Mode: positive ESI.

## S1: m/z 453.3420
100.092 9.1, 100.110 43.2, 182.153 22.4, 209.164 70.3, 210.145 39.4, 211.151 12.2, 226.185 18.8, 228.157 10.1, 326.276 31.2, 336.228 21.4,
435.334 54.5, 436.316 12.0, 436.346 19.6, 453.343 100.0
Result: Ion formula C24H45N4O4+; adduct and structure open. Likely class: Lactams. Retention 192 s.
Peaks: m/z 453.343 precursor; m/z 436.316 C24H42N3O4+ (loss of NH3); m/z 435.334 C24H43N4O3+ (loss of H2O); m/z 336.228 C18H30N3O3+; m/z 210.145 C7H20N3O4+; m/z 209.164 C12H21N2O+; m/z 182.153 C11H20NO+

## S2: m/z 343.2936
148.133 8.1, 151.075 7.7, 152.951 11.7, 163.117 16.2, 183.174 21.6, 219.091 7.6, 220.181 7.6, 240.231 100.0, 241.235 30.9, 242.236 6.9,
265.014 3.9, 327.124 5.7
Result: Ion formula C19H39N2O3+; adduct and structure open. Likely class: Carboxylic acids and derivatives. Retention 291 s.
Peaks: m/z 240.231 C15H30NO+; m/z 183.174 C12H23O+; m/z 151.075 C9H11O2+; m/z 148.133 C7H18NO2+

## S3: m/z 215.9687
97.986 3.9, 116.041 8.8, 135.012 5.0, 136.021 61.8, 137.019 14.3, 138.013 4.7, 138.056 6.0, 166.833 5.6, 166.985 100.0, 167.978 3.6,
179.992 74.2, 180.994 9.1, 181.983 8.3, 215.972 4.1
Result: Likely formula C8H6ClNS2 ([M+H]+, ion C8H7ClNS2+). Likely class: Benzothiazoles. Retention 321 s.
Peaks: m/z 215.972 precursor; m/z 181.983 C8H5ClNS+ (loss of H2S); m/z 179.992 C8H6NS2+ (loss of HCl); m/z 136.021 C7H6NS+ (loss of CHClS)
Structure candidates for C8H6ClNS2 [M+H]+, most likely first: 2-(chloromethylsulfanyl)-1,3-benzothiazole, ClCSc1nc2ccccc2s1 0.47; other 0.53

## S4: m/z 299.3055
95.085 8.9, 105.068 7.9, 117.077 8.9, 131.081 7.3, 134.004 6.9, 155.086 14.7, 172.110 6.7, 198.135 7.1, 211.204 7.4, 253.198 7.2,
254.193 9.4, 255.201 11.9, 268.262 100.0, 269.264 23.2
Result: Likely formula C18H38N2O ([M+H]+, ion C18H39N2O+). Retention 331 s.
Peaks: m/z 268.262 C17H34NO+ (loss of CH5N); m/z 211.204 C14H27O+ (loss of C4H12N2); m/z 105.068 C8H9+; m/z 95.085 C7H11+

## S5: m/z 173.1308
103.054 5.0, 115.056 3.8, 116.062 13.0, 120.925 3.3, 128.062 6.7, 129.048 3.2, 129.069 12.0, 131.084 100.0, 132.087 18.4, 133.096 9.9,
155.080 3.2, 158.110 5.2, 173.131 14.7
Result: Ion formula C13H17+; adduct and structure open. Retention 399 s.
Peaks: m/z 173.131 precursor; m/z 131.084 C10H11+ (loss of C3H6); m/z 129.069 C10H9+ (loss of C3H8); m/z 103.054 C8H7+ (loss of C5H10)
Structure candidates for C13H18O [M+H-H2O]+, most likely first: 4-(4-propan-2-ylphenyl)but-3-en-2-ol, CC(O)C=Cc1ccc(C(C)C)cc1 0.06; 2-(5,6,7,8-tetrahydronaphthalen-2-yl)propan-2-ol, CC(C)(O)c1ccc2c(c1)CCCC2 0.05; other 0.89

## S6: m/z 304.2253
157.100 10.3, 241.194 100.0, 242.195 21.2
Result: Ion formula C19H30NO2+; adduct and structure open. Retention 401 s.
Peaks: m/z 241.194 C18H25+ (loss of CH5NO2); m/z 157.100 C12H13+

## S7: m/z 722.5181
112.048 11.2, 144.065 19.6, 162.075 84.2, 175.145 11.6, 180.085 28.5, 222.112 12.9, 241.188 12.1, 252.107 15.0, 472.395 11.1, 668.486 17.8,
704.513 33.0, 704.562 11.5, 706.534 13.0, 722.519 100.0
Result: Ion formula C41H72NO9+; adduct and structure open. Retention 408 s.
Peaks: m/z 722.519 precursor; m/z 704.513 C41H70NO8+ (loss of H2O); m/z 668.486 C41H66NO6+ (loss of 3 H2O); m/z 472.395 C27H54NO5+; m/z 252.107 C9H18NO7+; m/z 222.112 C12H16NO3+; m/z 180.085 C6H14NO5+; m/z 162.075 C6H12NO4+; m/z 144.065 C6H10NO3+

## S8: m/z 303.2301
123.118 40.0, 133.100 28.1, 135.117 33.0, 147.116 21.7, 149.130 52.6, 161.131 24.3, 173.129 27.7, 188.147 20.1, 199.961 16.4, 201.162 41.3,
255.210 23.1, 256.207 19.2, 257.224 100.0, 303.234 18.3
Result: Ion formula C20H31O2+; adduct and structure open. Retention 410 s.
Peaks: m/z 303.234 precursor; m/z 257.224 C19H29+ (loss of CH2O2); m/z 255.210 C19H27+ (loss of CH4O2); m/z 201.162 C15H21+; m/z 161.131 C12H17+; m/z 147.116 C11H15+; m/z 135.117 C10H15+; m/z 133.100 C10H13+; m/z 123.118 C9H15+

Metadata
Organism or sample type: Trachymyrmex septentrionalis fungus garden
Acquired on: maXis
Material: fungus garden
Extract: DCM:MeOH 2:1
Method: C18 UHPLC, maXis Q-TOF ESI
Data set: 20180213 NSF FGA metadata MassIVE
